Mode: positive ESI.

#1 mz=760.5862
184.073 100 (C5H15NO4P+)
86.096 10 (C5H12N+)
410.717 6
124.999 5 (C2H6O4P+)
296.254 5
211.797 5
-> Fragments are those of a phosphatidylcholine. Mass fits PC 34:1, C42H82NO8P, as [M+H]+. Retention 5.2 min.

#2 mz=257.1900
257.190 100 (C18H25O+ (precursor))
159.117 66 (C12H15+ (C6H10O lost))
239.179 57 (C18H23+ (H2O lost))
199.148 34 (C15H19+ (C3H6O lost))
225.041 28
197.133 28 (C15H17+ (C3H8O lost))
81.070 21 (C6H9+)
97.065 18 (C6H9O+)
157.101 17 (C12H13+)
161.133 15 (C12H17+ (C6H8O lost))
183.117 14 (C14H15+ (C4H10O lost))
143.085 13 (C11H11+)
141.070 13 (C11H9+)
117.070 11 (C9H9+)
-> The ion is C18H25O+. Estimated probability 1.00. Retention 3.1 min.

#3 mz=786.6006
184.073 100 (C5H15NO4P+)
86.096 10 (C5H12N+)
160.003 8
272.994 7
527.121 6
143.875 6
348.069 5
353.382 5
74.059 5
-> Fragments are those of a phosphatidylcholine. Mass fits PC 36:2, C44H84NO8P, as [M+H]+. Only the total of carbons and double bonds is known. Retention 7.2 min.

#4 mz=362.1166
168.102 100 (C9H14NO2+)
362.117 61 (C17H20N3O4S+ (precursor))
149.071 52 (C8H9N2O+)
298.156 33 (C17H20N3O2+ (O2S lost))
120.081 26 (C8H10N+)
195.022 24
150.091 17 (C9H12NO+)
214.053 17 (C9H12NO3S+)
166.087 15 (C9H12NO2+)
151.099 14 (C9H13NO+•)
136.076 10 (C8H10NO+)
283.132 5
-> Tentative: Omeprazole sulfone (C17H19N3O4S, [M+H]+), COc1ccc2[nH]c(S(=O)(=O)Cc3ncc(C)c(OC)c3C)nc2c1, or a close isomer. Belongs to Benzimidazoles. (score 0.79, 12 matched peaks). Retention 3.1 min.

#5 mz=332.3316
332.332 100 (C23H42N+ (precursor))
91.054 49 (C7H7+)
240.269 25 (C16H34N+ (C7H8 lost))
58.066 13 (C3H8N+)
328.809 4
165.793 3
96.107 3
-> The ion is C23H42N+. Likely class: Benzene and substituted derivatives. Estimated probability 1.00. Retention 5.4 min.

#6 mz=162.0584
58.066 100 (C3H8N+)
145.032 82 (C6H9O2S+ (NH3 lost))
73.011 32 (C3H5S+ (C3H7NO2 lost))
99.026 31 (C5H7S+ (CH5NO2 lost))
116.053 30 (C5H10NS+ (CH2O2 lost))
58.995 27 (C2H3S+)
86.990 22 (C3H3OS+ (C3H9NO lost))
105.001 19 (C3H5O2S+ (C3H7N lost))
162.058 17 (C6H12NO2S+ (precursor))
103.039 15
55.018 15 (C3H3O+)
76.022 13 (C2H6NS+ (C4H6O2 lost))
60.081 11 (C3H10N+)
116.016 4 (C4H6NOS+ (C2H6O lost))
-> The ion is C6H12NO2S+. Likely class: Carboxylic acids and derivatives. Estimated probability 1.00. Retention 0.4 min.

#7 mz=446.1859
321.102 100 (C14H17N4O3S+)
167.016 86 (C8H7O2S+)
286.065 57 (C14H12N3O2S+)
100.112 55 (C6H14N+)
304.075 24 (C14H14N3O3S+)
347.081 22 (C15H15N4O4S+ (C6H13N lost))
121.065 17 (C8H9O+)
139.050 17 (C6H7N2O2+)
131.060 17 (C8H7N2+)
150.066 15 (C7H8N3O+)
103.054 12 (C8H7+)
120.056 11 (C6H6N3+)
111.055 9 (C5H7N2O+)
322.084 9
-> Ion C21H28N5O4S+, likely [M+H]+ of C21H27N5O4S; structure open. Likely class: Benzene and substituted derivatives. Estimated probability 0.97. Retention 3.9 min.

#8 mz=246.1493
111.044 100 (C6H7O2+)
94.065 36 (C6H8N+)
146.060 20 (C9H8NO+)
186.092 17 (C12H12NO+ (C3H8O lost))
204.102 13 (C12H14NO2+ (C3H6 lost))
246.148 13 (C15H20NO2+ (precursor))
158.096 4 (C11H12N+ (C4H8O2 lost))
-> Ion C15H20NO2+, likely [M+H]+ of C15H19NO2; structure open. Estimated probability 0.82. Retention 4.5 min.

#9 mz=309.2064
221.117 100 (C13H17O3+ (C5H12O lost))
115.039 98 (C5H7O3+)
85.029 95 (C4H5O2+)
175.112 30 (C12H15O+)
253.144 23 (C14H21O4+ (C4H8 lost))
193.122 15 (C12H17O2+)
87.044 15 (C4H7O2+)
203.107 13
309.206 12 (C18H29O4+ (precursor))
165.055 12 (C9H9O3+)
161.096 11 (C11H13O+)
57.070 11 (C4H9+)
133.101 9 (C10H13+)
179.106 5 (C11H15O2+)
-> Ion C18H29O4+, likely [M+H]+ of C18H28O4; structure open. Estimated probability 0.84. Retention 5.1 min.

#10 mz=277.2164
277.216 100 (C18H29O2+ (precursor))
121.101 79 (C9H13+)
135.117 52 (C10H15+)
81.070 29 (C6H9+)
93.070 26 (C7H9+)
67.055 25 (C5H7+)
79.054 22 (C6H7+)
95.086 19 (C7H11+)
107.086 17 (C8H11+)
259.205 10 (C18H27O+ (H2O lost))
159.117 10 (C12H15+)
69.070 9 (C5H9+)
109.101 9 (C8H13+)
83.086 8 (C6H11+)
-> The ion is C18H29O2+. Likely class: Fatty Acyls. Estimated probability 1.00. Retention 5.1 min.

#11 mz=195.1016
195.102 100 (C11H15O3+ (precursor))
177.091 93 (C11H13O2+ (H2O lost))
137.096 13 (C9H13O+ (C2H2O2 lost))
121.101 12 (C9H13+ (C2H2O3 lost))
55.018 10 (C3H3O+)
81.070 10 (C6H9+)
107.085 10 (C8H11+ (C3H4O3 lost))
135.117 9
151.112 8 (C10H15O+ (CO2 lost))
95.085 7 (C7H11+)
93.070 6 (C7H9+)
149.096 6 (C10H13O+ (CH2O2 lost))
123.081 6 (C8H11O+ (C3H4O2 lost))
111.080 5 (C7H11O+ (C4H4O2 lost))
-> Ion C11H15O3+, likely [M+H]+ of C11H14O3; structure open. Estimated probability 0.86. Retention 3.7 min.
Possible structures for C11H14O3 [M+H]+ (probability): Dehydrololiolide, (R)-, CC1(C)CC(=O)CC2(C)OC(=O)C=C12 0.26; none of these 0.74

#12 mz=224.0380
224.038 100 (C10H10NO3S+ (precursor))
120.044 80 (C7H6NO+)
178.032 52 (C9H8NOS+ (CH2O2 lost))
86.990 8 (C3H3OS+)
58.995 7 (C2H3S+)
93.070 7
155.975 5
105.000 4 (C3H5O2S+)
-> Level 2: Dihydroaeruginoic acid | C10H9NO3S | [M+H]+ | O=C(O)C1CSC(c2ccccc2O)=N1. Class: Organic acids and derivatives > Carboxylic acids and derivatives. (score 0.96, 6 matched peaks). Retention 3.3 min.

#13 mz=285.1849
285.185 100 (C19H25O2+ (precursor))
239.179 48 (C18H23+ (CH2O2 lost))
257.191 25 (C18H25O+ (CO lost))
81.070 18 (C6H9+)
159.117 17 (C12H15+)
211.149 16 (C16H19+ (C3H6O2 lost))
267.175 14 (C19H23O+ (H2O lost))
183.117 14 (C14H15+)
107.086 13 (C8H11+)
131.085 13 (C10H11+)
229.122 13 (C15H17O2+ (C4H8 lost))
109.065 13 (C7H9O+)
145.101 12 (C11H13+)
95.086 12 (C7H11+)
-> The ion is C19H25O2+. Estimated probability 1.00. Retention 3.1 min.

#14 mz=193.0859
193.086 100 (C11H13O3+ (precursor))
165.055 34 (C9H9O3+ (C2H4 lost))
151.112 21
119.085 18 (C9H11+ (C2H2O3 lost))
107.085 15 (C8H11+ (C3H2O3 lost))
175.111 13
175.075 13 (C11H11O2+ (H2O lost))
147.117 11
147.081 11 (C10H11O+ (CH2O2 lost))
93.070 10 (C7H9+)
56.965 9
135.081 7 (C9H11O+ (C2H2O2 lost))
105.070 7 (C8H9+ (C3H4O3 lost))
91.054 7 (C7H7+)
-> The ion is C11H13O3+. Estimated probability 1.00. Retention 2.6 min.

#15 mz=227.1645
209.154 100 (C13H21O2+ (H2O lost))
90.977 43
123.080 20 (C8H11O+)
121.101 12 (C9H13+)
169.086 10 (C9H13O3+ (C4H10 lost))
153.091 10 (C9H13O2+ (C4H10O lost))
167.107 8 (C10H15O2+ (C3H8O lost))
83.943 6
57.070 6 (C4H9+)
109.065 5 (C7H9O+)
-> Ion C13H23O3+, likely [M+H]+ of C13H22O3; structure open. Estimated probability 0.90. Retention 3.6 min.

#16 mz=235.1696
235.169 100 (C15H23O2+ (precursor))
179.107 25 (C11H15O2+ (C4H8 lost))
57.070 19 (C4H9+)
123.044 2 (C7H7O2+)
-> The ion is C15H23O2+. May be an in-source fragment. Estimated probability 1.00. Retention 5.1 min.

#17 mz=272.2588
254.248 100 (C16H32NO+ (H2O lost))
272.259 34 (C16H34NO2+ (precursor))
100.076 19 (C5H10NO+)
86.060 6 (C4H8NO+)
-> Ion C16H34NO2+, likely [M+H]+ of C16H33NO2; structure open. Estimated probability 0.80. Retention 4.2 min.
Possible structures for C16H33NO2 [M+H]+ (probability): CCCCCCCCCCCCN1CCOC(O)C1 (in silico) 0.11; none of these 0.89

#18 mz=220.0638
88.039 100 (C3H6NO2+)
130.050 73 (C5H8NO3+ (C3H6OS lost))
84.044 23 (C4H6NO+)
112.039 8 (C5H6NO2+)
174.058 7 (C7H12NO2S+ (CH2O2 lost))
56.050 5 (C3H6N+)
160.042 4 (C6H10NO2S+ (C2H4O2 lost))
-> Ion C8H14NO4S+, likely [M+H]+ of C8H13NO4S; structure open. Likely class: Carboxylic acids and derivatives. Estimated probability 0.97. Retention 0.4 min.
Possible structures for C8H13NO4S [M+H]+ (probability): N-acetylalliin, C=CCS(=O)CC(NC(C)=O)C(=O)O 0.13; none of these 0.87

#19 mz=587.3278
89.060 100 (C4H9O2+)
133.086 45 (C6H13O3+)
87.044 38 (C4H7O2+)
99.044 33 (C5H7O2+)
155.070 19 (C8H11O3+)
313.294 18
111.044 18 (C6H7O2+)
69.034 14 (C4H5O+)
313.331 14
177.112 9 (C8H17O4+)
284.013 7
71.004 7
110.862 6
53.025 5
-> The ion is C26H51O14+. Estimated probability 0.97. Retention 2.6 min.

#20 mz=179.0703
179.071 100 (C10H11O3+ (precursor))
133.065 43 (C9H9O+ (CH2O2 lost))
119.049 38 (C8H7O+ (C2H4O2 lost))
105.070 34 (C8H9+ (C2H2O3 lost))
161.060 31 (C10H9O2+ (H2O lost))
137.096 19
91.054 15 (C7H7+ (C3H4O3 lost))
133.101 12
161.096 10
79.054 10 (C6H7+)
151.075 9 (C9H11O2+ (CO lost))
95.049 8 (C6H7O+ (C4H4O2 lost))
105.034 8 (C7H5O+ (C3H6O2 lost))
115.054 8 (C9H7+ (CH2O2 + H2O lost))
-> The ion is C10H11O3+. Estimated probability 1.00. Retention 2.6 min.

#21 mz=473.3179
361.193 100 (C21H30O3P+)
305.131 48 (C17H22O3P+)
249.068 31 (C13H14O3P+)
417.255 20 (C25H38O3P+ (C4H8 lost))
57.070 11 (C4H9+)
265.186 6
-> Ion C29H46O3P+, likely [M+H]+ of C29H45O3P; structure open. Likely class: Benzene and substituted derivatives. Estimated probability 0.92. Retention 7.1 min.
Possible structures for C29H45O3P [M+H]+ (probability): CC(C)(C)c1ccc(OP(C)(=O)Oc2ccc(C(C)(C)C)cc2C(C)(C)C)c(C(C)(C)C)c1 0.25; bis(2,4-ditert-butylphenyl) methyl phosphite, COP(Oc1ccc(C(C)(C)C)cc1C(C)(C)C)Oc1ccc(C(C)(C)C)cc1C(C)(C)C 0.14; Cc1cc(C(C)(C)C)c(OP(O)Oc2ccc(C(C)(C)C)cc2C(C)(C)C)c(C(C)(C)C)c1 0.11; none of these 0.50

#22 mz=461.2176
285.185 100 (C19H25O2+)
267.174 100 (C19H23O+)
215.107 42 (C14H15O2+)
197.096 27 (C14H13O+)
225.127 22 (C16H17O+)
243.138 17 (C16H19O2+)
173.060 11 (C11H9O2+)
85.029 6 (C4H5O2+)
141.019 5 (C6H5O4+)
-> Ion C25H33O8+, likely [M+H]+ of C25H32O8; structure open. Estimated probability 0.88. Retention 4.0 min.

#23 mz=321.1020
167.016 100 (C8H7O2S+)
286.065 48 (C14H12N3O2S+ (H2O + NH3 lost))
131.060 36 (C8H7N2+)
121.065 35 (C8H9O+)
321.101 32 (C14H17N4O3S+ (precursor))
139.050 24 (C6H7N2O2+)
103.054 23 (C8H7+)
111.055 22 (C5H7N2O+)
150.066 20 (C7H8N3O+)
304.075 17 (C14H14N3O3S+ (NH3 lost))
120.056 13 (C6H6N3+)
95.049 8 (C6H7O+)
107.049 7 (C7H7O+)
148.022 7 (C8H6NS+)
-> The ion is C14H17N4O3S+. Estimated probability 1.00. Retention 3.9 min.

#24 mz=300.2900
62.061 100 (C2H8NO+)
283.263 12 (C18H35O2+ (NH3 lost))
300.290 8 (C18H38NO2+ (precursor))
114.015 6
80.044 5
54.028 4
-> N-acylethanolamine; NAE 16:0; C18H37NO2; [M+H]+. The spectrum gives chain length, not branching or attachment site. Retention 5.9 min.

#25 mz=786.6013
184.074 100 (C5H15NO4P+)
227.201 15 (C14H27O2+)
86.097 13 (C5H12N+)
125.000 5 (C2H6O4P+)
-> PC 36:2, C44H84NO8P, [M+H]+; phosphatidylcholine by its class-specific fragments. Retention 5.4 min.

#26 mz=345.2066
327.195 100 (C21H27O3+ (H2O lost))
299.200 68 (C20H27O2+ (CH2O2 lost))
345.206 68 (C21H29O4+ (precursor))
193.122 25 (C12H17O2+)
119.085 16 (C9H11+)
217.123 13 (C14H17O2+)
187.075 13 (C12H11O2+)
257.155 10 (C17H21O2+ (C4H8O2 lost))
229.122 10 (C15H17O2+)
123.043 9 (C7H7O2+)
79.054 9
243.137 8
271.133 8
246.149 7
-> Formula C21H28O4, ion [M+H]+. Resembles 11-Nor-9-carboxy-.DELTA.9-THC (CC1(C)Oc2cc(CCCCC)cc(O)c2C2C=C(C(=O)O)CCC21) but not peak for peak; possibly an isomer. Belongs to Organoheterocyclic compounds > Benzopyrans. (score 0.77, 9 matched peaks). Retention 4.6 min.

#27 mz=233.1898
233.190 100 (C16H25O+ (precursor))
135.080 17 (C9H11O+ (C7H14 lost))
217.159 13 (C15H21O+ (CH4 lost))
163.112 13 (C11H15O+ (C5H10 lost))
107.049 10 (C7H7O+)
84.960 10
194.910 6
145.100 5
-> The ion is C16H25O+. Estimated probability 1.00. Retention 5.3 min.
Possible structures for C16H24O [M+H]+ (probability): 3-ethyl-5,5,8,8-tetramethyl-6,7-dihydronaphthalen-2-ol, CCc1cc2c(cc1O)C(C)(C)CCC2(C)C 0.07; 3-ethyl-5,5,8,8-tetramethyl-6,7-dihydronaphthalen-1-ol, CCc1cc(O)c2c(c1)C(C)(C)CCC2(C)C 0.04; 6-ethoxy-1,1,4,4-tetramethyl-2,3-dihydronaphthalene, CCOc1ccc2c(c1)C(C)(C)CCC2(C)C 0.03; none of these 0.86

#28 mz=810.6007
184.073 100 (C5H15NO4P+)
86.097 15 (C5H12N+)
211.876 7
225.940 6
308.021 6
120.857 6
313.118 5
87.975 5
-> Level 3: PC 38:4 | C46H84NO8P | [M+H]+. Retention 5.7 min.

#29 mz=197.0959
105.034 100 (C7H5O+ (C7H8 lost))
119.049 28 (C8H7O+ (C6H6 lost))
197.097 25 (C14H13O+ (precursor))
137.096 7
95.085 7
57.070 5
61.885 4
116.952 4
81.070 4 (C6H9+)
-> Ion C14H13O+, likely [M+H]+ of C14H12O; structure open. Likely class: Benzene and substituted derivatives. Estimated probability 0.97. Retention 4.8 min.

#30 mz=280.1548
85.029 100 (C4H5O2+)
280.154 50 (C15H22NO4+ (precursor))
60.082 10 (C3H10N+)
91.055 6 (C7H7+)
133.980 4
-> The ion is C15H22NO4+. Likely class: Fatty Acyls. Estimated probability 1.00. Retention 2.0 min.

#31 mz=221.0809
179.070 100 (C10H11O3+ (C2H2O lost))
221.080 20 (C12H13O4+ (precursor))
193.086 20 (C11H13O3+ (CO lost))
90.977 13
203.069 11 (C12H11O3+ (H2O lost))
183.066 8
55.018 7 (C3H3O+)
161.060 6 (C10H9O2+ (C2H4O2 lost))
71.901 6
70.076 6
99.865 5
-> The ion is C12H13O4+. Estimated probability 1.00. Retention 2.7 min.
Possible structures for C12H14O5 [M+H-H2O]+ (probability): 3-carboxy-4-methyl-5-propylene-2-furanpropanoic acid, CC=Cc1oc(CCC(=O)O)c(C(=O)O)c1C 0.27; 3,4-dimethyl-5-carboxyethyl-2-furanacrylic acid, Cc1c(C=CC(=O)O)oc(CCC(=O)O)c1C 0.05; none of these 0.68

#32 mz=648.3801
89.060 100 (C4H9O2+)
133.086 55 (C6H13O3+)
87.044 37 (C4H7O2+)
99.044 31 (C5H7O2+)
111.044 17 (C6H7O2+)
155.070 17 (C8H11O3+)
69.034 15 (C4H5O+)
125.060 8 (C7H9O2+)
83.049 8 (C5H7O+)
177.112 8 (C8H17O4+)
131.070 6 (C6H11O3+)
173.081 5 (C8H13O4+)
73.029 5 (C3H5O2+)
-> Ion C28H58NO15+, likely [M+NH4]+ of C28H54O15; structure open. Estimated probability 0.95. Retention 2.6 min.
Possible structures for C28H54O15 [M+NH4]+ (probability): OCCOCCOCCOCCOCCOCCOC1COC2C(OCCOCCOCCOCCOCCO)COC12 (in silico) 0.14; none of these 0.86

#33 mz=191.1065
191.107 100 (C12H15O2+ (precursor))
149.060 63 (C9H9O2+ (C3H6 lost))
135.117 18 (C10H15+ (C2O2 lost))
131.049 17 (C9H7O+ (C3H8O lost))
121.101 15 (C9H13+ (C3H2O2 lost))
107.085 12 (C8H11+ (C4H4O2 lost))
83.085 9 (C6H11+)
109.101 8 (C8H13+ (C4H2O2 lost))
149.132 7
69.070 6 (C5H9+)
103.054 6 (C8H7+ (C4H8O2 lost))
145.101 6 (C11H13+ (CH2O2 lost))
173.096 5 (C12H13O+ (H2O lost))
55.055 5 (C4H7+)
-> Best ion formula, uncertain: C12H15O2+. Estimated probability 0.89. Retention 4.3 min.

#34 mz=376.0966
149.071 100 (C8H9N2O+ from *c1nc2cc(OC)ccc2[nH]1)
228.032 38 (C9H10NO4S+ from *S(=O)Cc1ncc(C(=O)O)c(OC)c1C)
181.074 21 (C9H11NO3+•)
179.028 14 (C8H7N2OS+)
198.077 10 (C9H12NO4+)
210.022 9 (C9H8NO3S+)
243.128 6
-> [M+H]+ of C17H17N3O5S; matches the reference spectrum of COc1ccc2[nH]c(S(=O)Cc3ncc(C(=O)O)c(OC)c3C)nc2c1. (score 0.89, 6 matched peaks). Retention 2.5 min.

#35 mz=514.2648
165.091 100 (C10H13O2+)
321.206 15 (C19H29O4+)
303.195 12 (C19H27O3+)
82.066 7
147.927 7
141.018 7 (C6H5O4+)
178.794 6
58.928 6
62.030 5
-> Ion C25H40NO10+, likely [M+NH4]+ of C25H36O10; structure open. Likely class: Organooxygen compounds. Estimated probability 0.97. Retention 3.7 min.
Possible structures for C25H36O10 [M+NH4]+ (probability): alpha-CMBHC glucuronide, Cc1c(C)c2c(c(C)c1OC1OC(C(=O)O)C(O)C(O)C1O)CCC(C)(CCCC(C)C(=O)O)O2 0.16; none of these 0.84

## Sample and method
Organism or sample type: Homo sapiens
Instrument: Q Exactive
Material: plasma
Clinical group: osteoarthritis
Title: 05122022 Osteoarthritis plasma
Accession: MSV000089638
